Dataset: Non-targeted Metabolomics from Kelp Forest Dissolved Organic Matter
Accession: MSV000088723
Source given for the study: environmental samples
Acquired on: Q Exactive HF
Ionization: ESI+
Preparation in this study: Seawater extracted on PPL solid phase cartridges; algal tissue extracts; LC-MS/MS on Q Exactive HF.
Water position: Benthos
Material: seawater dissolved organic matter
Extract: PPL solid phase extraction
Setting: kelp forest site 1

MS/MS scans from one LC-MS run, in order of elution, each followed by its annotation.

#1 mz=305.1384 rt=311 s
BIG PEAKS, over 30%:
143.0854 [C11H11+], 145.1013 [C11H13+], 157.1011 [C12H13+], 171.0807 [C12H11O+], 171.1170 [C13H15+], 173.0963 [C12H13O+], 185.0961 [C13H13O+], 199.0760 [C13H11O2+], 199.1114 [C14H15O+], 203.1064 [C13H15O2+], 213.1281 [C15H17O+ (loss of C2H4O4)], 217.0844, 217.1218 [C14H17O2+ (loss of C3H4O3)], 227.0701 [C14H11O3+ (loss of C3H10O2)], 227.1063 [C15H15O2+ (loss of C2H6O3)], 231.1014 [C14H15O3+ (loss of C3H6O2)], 241.1226 [C16H17O2+ (loss of CH2O2 + H2O)], 245.0823 [C14H13O4+ (loss of C3H8O)], 245.1187 [C15H17O3+ (loss of C2H4O2)], 259.1335 [C16H19O3+ (loss of CH2O2)], 287.1286 [C17H19O4+ (loss of H2O)], 305.1396 [C17H21O5+ precursor]
Annotation: The ion is C17H21O5+. Confidence 1.00.

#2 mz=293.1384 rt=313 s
BIG PEAKS, over 30%:
119.0857 [C9H11+], 131.0854 [C10H11+], 135.0807 [C9H11O+], 145.1013 [C11H13+], 159.0806 [C11H11O+], 159.1169 [C12H15+], 173.0961 [C12H13O+], 177.0908 [C11H13O2+], 187.0754 [C12H11O2+], 187.1119 [C13H15O+], 191.1062 [C12H15O2+], 201.0916 [C13H13O2+ (loss of C3H8O3)], 205.0857 [C12H13O3+ (loss of C4H8O2)], 205.1218 [C13H17O2+ (loss of C3H4O3)], 215.1062 [C14H15O2+ (loss of C2H6O3)], 219.1010, 229.1223 [C15H17O2+ (loss of CH2O2 + H2O)], 233.0786, 233.1162, 247.1331 [C15H19O3+ (loss of CH2O2)], 275.1282 [C16H19O4+ (loss of H2O)], 293.1397 [C16H21O5+ precursor]
Annotation: The ion is C16H21O5+. Confidence 1.00.

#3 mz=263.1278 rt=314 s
BIG PEAKS, over 30%:
119.0857 [C9H11+], 131.0858 [C10H11+], 143.0855 [C11H11+], 145.1015 [C11H13+], 147.0804 [C10H11O+], 157.1012 [C12H13+], 159.0808 [C11H11O+], 161.0960 [C11H13O+], 171.0808 [C12H11O+ (loss of C3H8O3)], 171.1171 [C13H15+ (loss of C2H4O4)], 175.0749 [C11H11O2+ (loss of C4H8O2)], 175.1118 [C12H15O+ (loss of C3H4O3)], 185.0961 [C13H13O+ (loss of C2H6O3)], 189.0542 [C11H9O3+ (loss of C4H10O)], 189.0910 [C12H13O2+ (loss of C3H6O2)], 189.1273 [C13H17O+ (loss of C2H2O3)], 203.0702 [C12H11O3+ (loss of C3H8O)], 203.1062 [C13H15O2+ (loss of C2H4O2)], 217.0851, 217.1222 [C14H17O2+ (loss of CH2O2)], 245.1185 [C15H17O3+ (loss of H2O)], 263.1298 [C15H19O4+ precursor]
Annotation: The ion is C15H19O4+. Confidence 1.00.

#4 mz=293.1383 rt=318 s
BIG PEAKS, over 30%:
101.0601 [C5H9O2+], 119.0859 [C9H11+], 145.1013 [C11H13+], 159.0805 [C11H11O+], 159.1167 [C12H15+], 161.0961 [C11H13O+], 173.0962 [C12H13O+], 177.0910 [C11H13O2+], 187.0755 [C12H11O2+], 187.1117 [C13H15O+], 191.1074 [C12H15O2+], 201.0904, 205.0852, 205.1219 [C13H17O2+ (loss of C3H4O3)], 215.1062 [C14H15O2+ (loss of C2H6O3)], 229.1215, 233.0798, 233.1151, 247.1326 [C15H19O3+ (loss of CH2O2)], 257.1269, 275.1289 [C16H19O4+ (loss of H2O)], 293.1392 [C16H21O5+ precursor]
Annotation: The ion is C16H21O5+. Confidence 1.00.

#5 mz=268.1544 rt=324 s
BIG PEAKS, over 30%:
180.1017 [C10H14NO2+ (loss of C4H8O2)], 190.1223 [C12H16NO+ (loss of C2H6O3)], 208.0969 [C11H14NO3+ (loss of C3H8O)], 250.1436 [C14H20NO3+ (loss of H2O)]
MID-SIZE PEAKS, 10 to 30%:
148.0754 [C9H10NO+], 152.0704 [C8H10NO2+], 176.0698, 178.0860 [C10H12NO2+ (loss of C4H10O2)], 218.1179 [C13H16NO2+ (loss of CH6O2)], 268.1573 [C14H22NO4+ precursor]
SMALL PEAKS, up to 10%:
124.0758 [C7H10NO+], 147.0804 [C10H11O+], 149.0967 [C10H13O+], 150.0915 [C9H12NO+], 176.1057, 194.1191, 196.1810, 200.1069 [C13H14NO+ (loss of CH8O3)], 232.1584, 233.1164, 236.0938, 236.1280 [C13H18NO3+ (loss of CH4O)]
Annotation: The ion is C14H22NO4+. Confidence 1.00.

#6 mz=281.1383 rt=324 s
BIG PEAKS, over 30%:
105.0703 [C8H9+], 107.0857 [C8H11+], 119.0857 [C9H11+], 123.0809 [C8H11O+], 133.1014 [C10H13+], 147.0805 [C10H11O+], 147.1173 [C11H15+], 149.0962 [C10H13O+], 161.0598 [C10H9O2+], 161.0961 [C11H13O+], 175.0755 [C11H11O2+], 175.1120 [C12H15O+], 189.0905 [C12H13O2+ (loss of C3H8O3)], 189.1274 [C13H17O+ (loss of C2H4O4)], 193.0849, 203.1066 [C13H15O2+ (loss of C2H6O3)], 207.0987, 217.1225 [C14H17O2+ (loss of CH2O2 + H2O)], 221.1156, 235.1319, 263.1279 [C15H19O4+ (loss of H2O)], 281.1404 [C15H21O5+ precursor]
Annotation: C15H21O5+; most likely C15H20O5 as [M+H]+. No structure assigned. Confidence 0.83.
Structure candidates for C15H20O5 [M+H]+, most likely first: Artemisitene, C=C1C(=O)OC2OC3(C)CCC4C(C)CCC1C24OO3, p=14% | not listed, p=86%

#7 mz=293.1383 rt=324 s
BIG PEAKS, over 30%:
119.0861 [C9H11+], 131.0856 [C10H11+], 145.1012 [C11H13+], 159.0808 [C11H11O+], 159.1171 [C12H15+], 163.0754 [C10H11O2+], 173.0963 [C12H13O+], 187.0750 [C12H11O2+], 187.1120 [C13H15O+], 191.1065 [C12H15O2+], 201.0916 [C13H13O2+ (loss of C3H8O3)], 205.0857 [C12H13O3+ (loss of C4H8O2)], 205.1219 [C13H17O2+ (loss of C3H4O3)], 215.0697, 215.1063 [C14H15O2+ (loss of C2H6O3)], 219.1006, 229.1221 [C15H17O2+ (loss of CH2O2 + H2O)], 233.0789, 233.1171 [C14H17O3+ (loss of C2H4O2)], 247.1330 [C15H19O3+ (loss of CH2O2)], 275.1282 [C16H19O4+ (loss of H2O)], 293.1387 [C16H21O5+ precursor]
Annotation: The ion is C16H21O5+. Confidence 1.00.

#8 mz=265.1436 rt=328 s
BIG PEAKS, over 30%:
119.0856 [C9H11+], 131.0857 [C10H11+], 135.0805 [C9H11O+], 145.1013 [C11H13+], 159.0804 [C11H11O+], 159.1169 [C12H15+], 161.0961 [C11H13O+], 163.0754 [C10H11O2+], 165.0911, 173.0962 [C12H13O+ (loss of C3H8O3)], 177.0910 [C11H13O2+ (loss of C4H8O2)], 187.0754 [C12H11O2+ (loss of C3H10O2)], 187.1117 [C13H15O+ (loss of C2H6O3)], 191.0701 [C11H11O3+ (loss of C4H10O)], 191.1064 [C12H15O2+ (loss of C3H6O2)], 201.1275 [C14H17O+ (loss of CH2O2 + H2O)], 205.0858 [C12H13O3+ (loss of C3H8O)], 205.1216, 219.1012, 219.1381 [C14H19O2+ (loss of CH2O2)], 247.1329 [C15H19O3+ (loss of H2O)], 265.1439 [C15H21O4+ precursor]
Annotation: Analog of Damsin (C=C1C(=O)OC2C1CCC(C)C1CCC(=O)C12C); mass difference +15.9949, +O. 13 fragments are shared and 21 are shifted. That gives C15H20O4 ([M+H]+). Treat the relationship as a lead only.

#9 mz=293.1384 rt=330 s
BIG PEAKS, over 30%:
105.0702 [C8H9+], 107.0861 [C8H11+], 131.0858 [C10H11+], 135.0804 [C9H11O+], 145.1014 [C11H13+], 153.0912 [C9H13O2+], 159.0808 [C11H11O+], 159.1165 [C12H15+], 173.0963 [C12H13O+], 187.0751 [C12H11O2+], 187.1116 [C13H15O+], 191.1063 [C12H15O2+], 201.0911 [C13H13O2+ (loss of C3H8O3)], 205.0862 [C12H13O3+ (loss of C4H8O2)], 205.1221 [C13H17O2+ (loss of C3H4O3)], 215.1066 [C14H15O2+ (loss of C2H6O3)], 229.1224 [C15H17O2+ (loss of CH2O2 + H2O)], 233.0800, 233.1168 [C14H17O3+ (loss of C2H4O2)], 247.1328 [C15H19O3+ (loss of CH2O2)], 275.1290 [C16H19O4+ (loss of H2O)], 293.1396 [C16H21O5+ precursor]
Annotation: The ion is C16H21O5+. Confidence 1.00.

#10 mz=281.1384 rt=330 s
BIG PEAKS, over 30%:
105.0704 [C8H9+], 107.0860 [C8H11+], 119.0859 [C9H11+], 133.0653 [C9H9O+], 133.1012 [C10H13+], 147.0807 [C10H11O+], 147.1169 [C11H15+], 157.1013 [C12H13+], 161.0601 [C10H9O2+], 161.0963 [C11H13O+], 175.0756 [C11H11O2+], 175.1118 [C12H15O+], 189.0907 [C12H13O2+ (loss of C3H8O3)], 189.1281 [C13H17O+ (loss of C2H4O4)], 193.0860 [C11H13O3+ (loss of C4H8O2)], 203.1068 [C13H15O2+ (loss of C2H6O3)], 207.0988, 217.1224 [C14H17O2+ (loss of CH2O2 + H2O)], 221.0807 [C12H13O4+ (loss of C3H8O)], 221.1159, 235.1322, 263.1282 [C15H19O4+ (loss of H2O)]
Annotation: C15H21O5+; most likely C15H20O5 as [M+H]+. No structure assigned. Confidence 0.83.

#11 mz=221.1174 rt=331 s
BIG PEAKS, over 30%:
105.0703 [C8H9+], 119.0858 [C9H11+], 133.1013 [C10H13+ (loss of C3H4O3)], 147.0807 [C10H11O+ (loss of C3H6O2)], 147.1169 [C11H15+ (loss of C2H2O3)], 161.0598 [C10H9O2+ (loss of C3H8O)], 161.0962 [C11H13O+ (loss of C2H4O2)], 175.1118 [C12H15O+ (loss of CH2O2)], 221.1163 [C13H17O3+ precursor]
MID-SIZE PEAKS, 10 to 30%:
107.0859 [C8H11+], 133.0651 [C9H9O+ (loss of C4H8O2)], 135.0803 [C9H11O+ (loss of C4H6O2)], 137.0600 [C8H9O2+ (loss of C5H8O)], 143.0854 [C11H11+ (loss of C2H6O3)], 157.1014 [C12H13+ (loss of CH2O2 + H2O)], 161.1325, 175.0756 [C11H11O2+ (loss of C2H6O)], 179.1071 [C11H15O2+ (loss of C2H2O)], 189.0907 [C12H13O2+ (loss of CH4O)], 193.0850, 193.1211, 203.1063 [C13H15O2+ (loss of H2O)]
Annotation: The ion is C13H17O3+. Confidence 1.00.

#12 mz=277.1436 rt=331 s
BIG PEAKS, over 30%:
143.0858 [C11H11+], 145.1012 [C11H13+], 157.1012 [C12H13+], 159.1169 [C12H15+], 161.0959 [C11H13O+], 171.0809 [C12H11O+], 171.1168 [C13H15+], 173.0963 [C12H13O+], 175.0751 [C11H11O2+], 175.1119 [C12H15O+], 185.0967 [C13H13O+ (loss of C3H8O3)], 189.0911 [C12H13O2+ (loss of C4H8O2)], 189.1275 [C13H17O+ (loss of C3H4O3)], 199.1113 [C14H15O+ (loss of C2H6O3)], 203.1063 [C13H15O2+ (loss of C3H6O2)], 217.0859 [C13H13O3+ (loss of C3H8O)], 217.1218, 231.1014 [C14H15O3+ (loss of C2H6O)], 231.1381 [C15H19O2+ (loss of CH2O2)], 245.0445, 259.1330 [C16H19O3+ (loss of H2O)], 277.1449 [C16H21O4+ precursor]
Annotation: The ion is C16H21O4+. Confidence 1.00.

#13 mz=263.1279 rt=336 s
BIG PEAKS, over 30%:
105.0702 [C8H9+], 121.0650 [C8H9O+], 133.0649 [C9H9O+], 135.0805 [C9H11O+], 151.0754 [C9H11O2+], 175.1118 [C12H15O+ (loss of C3H4O3)], 189.1273 [C13H17O+ (loss of C2H2O3)], 217.1224 [C14H17O2+ (loss of CH2O2)]
MID-SIZE PEAKS, 10 to 30%:
83.0497 [C5H7O+], 119.0859 [C9H11+], 133.1014 [C10H13+], 147.1169 [C11H15+], 157.1012 [C12H13+], 161.0962 [C11H13O+], 171.1165 [C13H15+ (loss of C2H4O4)], 175.0753 [C11H11O2+ (loss of C4H8O2)], 193.1224 [C12H17O2+ (loss of C3H2O2)], 199.1118 [C14H15O+ (loss of CH2O2 + H2O)], 203.0699 [C12H11O3+ (loss of C3H8O)], 203.1060, 235.1328 [C14H19O3+ (loss of CO)], 263.1282 [C15H19O4+ precursor]
Annotation: The ion is C15H19O4+. Confidence 1.00.

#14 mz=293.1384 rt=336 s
BIG PEAKS, over 30%:
69.0706 [C5H9+], 72.0814, 145.1012 [C11H13+], 147.0553, 159.0807 [C11H11O+], 159.1171 [C12H15+], 161.0960 [C11H13O+], 173.0964 [C12H13O+], 187.0755 [C12H11O2+], 187.1118 [C13H15O+], 191.1071 [C12H15O2+], 201.0914 [C13H13O2+ (loss of C3H8O3)], 205.0856 [C12H13O3+ (loss of C4H8O2)], 205.1223 [C13H17O2+ (loss of C3H4O3)], 215.1069 [C14H15O2+ (loss of C2H6O3)], 219.1008, 229.1222 [C15H17O2+ (loss of CH2O2 + H2O)], 233.0827, 233.1157, 247.1335 [C15H19O3+ (loss of CH2O2)], 261.1133 [C15H17O4+ (loss of CH4O)], 293.1396 [C16H21O5+ precursor]
Annotation: The ion is C16H21O5+. Confidence 1.00.

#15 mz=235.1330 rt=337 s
BIG PEAKS, over 30%:
105.0702 [C8H9+], 107.0859 [C8H11+], 119.0859 [C9H11+], 133.0648 [C9H9O+], 133.1013 [C10H13+], 147.0806 [C10H11O+ (loss of C4H8O2)], 147.1169 [C11H15+ (loss of C3H4O3)], 151.0754 [C9H11O2+ (loss of C5H8O)], 157.1013 [C12H13+ (loss of C2H6O3)], 161.0598 [C10H9O2+ (loss of C4H10O)], 161.0963 [C11H13O+ (loss of C3H6O2)], 175.0754 [C11H11O2+ (loss of C3H8O)], 175.1119 [C12H15O+ (loss of C2H4O2)], 189.0912 [C12H13O2+ (loss of C2H6O)], 189.1274 [C13H17O+ (loss of CH2O2)], 217.1223 [C14H17O2+ (loss of H2O)], 235.1321 [C14H19O3+ precursor]
MID-SIZE PEAKS, 10 to 30%:
131.0856 [C10H11+], 161.1326 [C12H17+ (loss of C2H2O3)], 203.0699, 207.1001, 217.0852
Annotation: The ion is C14H19O3+. Confidence 1.00.

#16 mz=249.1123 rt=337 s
BIG PEAKS, over 30%:
105.0702 [C8H9+], 119.0858 [C9H11+], 133.1014 [C10H13+], 143.0858 [C11H11+], 147.0805 [C10H11O+], 147.1169 [C11H15+], 157.1012 [C12H13+ (loss of C2H4O4)], 161.0963 [C11H13O+ (loss of C3H4O3)], 175.0752 [C11H11O2+ (loss of C3H6O2)], 175.1119 [C12H15O+ (loss of C2H2O3)], 189.0550 [C11H9O3+ (loss of C3H8O)], 189.0909 [C12H13O2+ (loss of C2H4O2)], 189.1273, 203.1067 [C13H15O2+ (loss of CH2O2)], 203.1426, 231.1009, 249.1126 [C14H17O4+ precursor]
MID-SIZE PEAKS, 10 to 30%:
133.0651 [C9H9O+], 145.1014 [C11H13+], 161.0596 [C10H9O2+ (loss of C4H8O2)], 161.1325 [C12H17+ (loss of C2O4)], 231.1377
Annotation: The ion is C14H17O4+. Confidence 1.00.

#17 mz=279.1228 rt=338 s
BIG PEAKS, over 30%:
119.0859 [C9H11+], 131.0858 [C10H11+], 133.1013 [C10H13+], 135.0807 [C9H11O+], 145.1012 [C11H13+], 149.0963 [C10H13O+], 159.0807 [C11H11O+], 159.1170 [C12H15+], 173.0962 [C12H13O+], 177.0913 [C11H13O2+], 187.1120 [C13H15O+ (loss of C2H4O4)], 191.1066 [C12H15O2+ (loss of C3H4O3)], 201.0912 [C13H13O2+ (loss of C2H6O3)], 201.1265, 205.0853, 205.1212, 215.1069 [C14H15O2+ (loss of CH2O2 + H2O)], 219.1008, 219.1370, 233.1167, 247.0968 [C14H15O4+ (loss of CH4O)], 279.1242 [C15H19O5+ precursor]
Annotation: The ion is C15H19O5+. Confidence 1.00.

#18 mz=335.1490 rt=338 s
BIG PEAKS, over 30%:
119.0857 [C9H11+], 145.1014 [C11H13+], 157.1015 [C12H13+], 159.0804 [C11H11O+], 161.0959 [C11H13O+], 169.1008 [C13H13+], 171.1170 [C13H15+], 173.0963 [C12H13O+], 187.0748, 187.1121 [C13H15O+], 201.0912 [C13H13O2+], 201.1276 [C14H17O+], 211.1120 [C15H15O+], 215.1065 [C14H15O2+], 229.1225 [C15H17O2+], 243.1024 [C15H15O3+ (loss of C3H8O3)], 243.1377 [C16H19O2+ (loss of C2H4O4)], 257.1172 [C16H17O3+ (loss of C2H6O3)], 271.1325, 275.1282 [C16H19O4+ (loss of C2H4O2)], 289.1431, 335.1481 [C18H23O6+ precursor]
Annotation: The ion is C18H23O6+. Confidence 1.00.

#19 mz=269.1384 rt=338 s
BIG PEAKS, over 30%:
135.0805 [C9H11O+], 149.0960 [C10H13O+], 177.0912 [C11H13O2+ (loss of C3H8O3)], 191.1071 [C12H15O2+ (loss of C2H6O3)], 205.0860 [C12H13O3+ (loss of C2H8O2)], 209.1152, 237.1123 [C13H17O4+ (loss of CH4O)]
MID-SIZE PEAKS, 10 to 30%:
93.0703 [C7H9+], 107.0858 [C8H11+], 117.0703 [C9H9+], 121.0652 [C8H9O+], 121.1012 [C9H13+], 131.0855 [C10H11+], 145.1008 [C11H13+], 149.0594 [C9H9O2+], 159.0806 [C11H11O+], 163.0753 [C10H11O2+], 163.1118 [C11H15O+], 167.0700 [C9H11O3+], 177.0549, 195.1013 [C11H15O3+ (loss of C3H6O2)], 251.1484
Annotation: C14H21O5+; most likely C14H20O5 as [M+H]+. No structure assigned. Confidence 0.95.

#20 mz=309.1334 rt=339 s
BIG PEAKS, over 30%:
83.0498 [C5H7O+], 107.0861 [C8H11+], 109.0652 [C7H9O+], 119.0857 [C9H11+], 133.1012 [C10H13+], 143.0855 [C11H11+], 145.1015 [C11H13+], 147.0807 [C10H11O+], 157.1011 [C12H13+], 161.0962 [C11H13O+], 173.0965 [C12H13O+], 175.0753 [C11H11O2+], 175.1118 [C12H15O+], 185.0964 [C13H13O+], 189.0912 [C12H13O2+], 203.1066 [C13H15O2+], 217.0855 [C13H13O3+ (loss of C3H8O3)], 217.1221 [C14H17O2+ (loss of C2H4O4)], 231.1014 [C14H15O3+ (loss of C2H6O3)], 249.1124 [C14H17O4+ (loss of C2H4O2)], 277.1080 [C15H17O5+ (loss of CH4O)], 309.1324 [C16H21O6+ precursor]
Annotation: C16H21O6+; most likely C16H20O6 as [M+H]+. No structure assigned. Confidence 0.86.
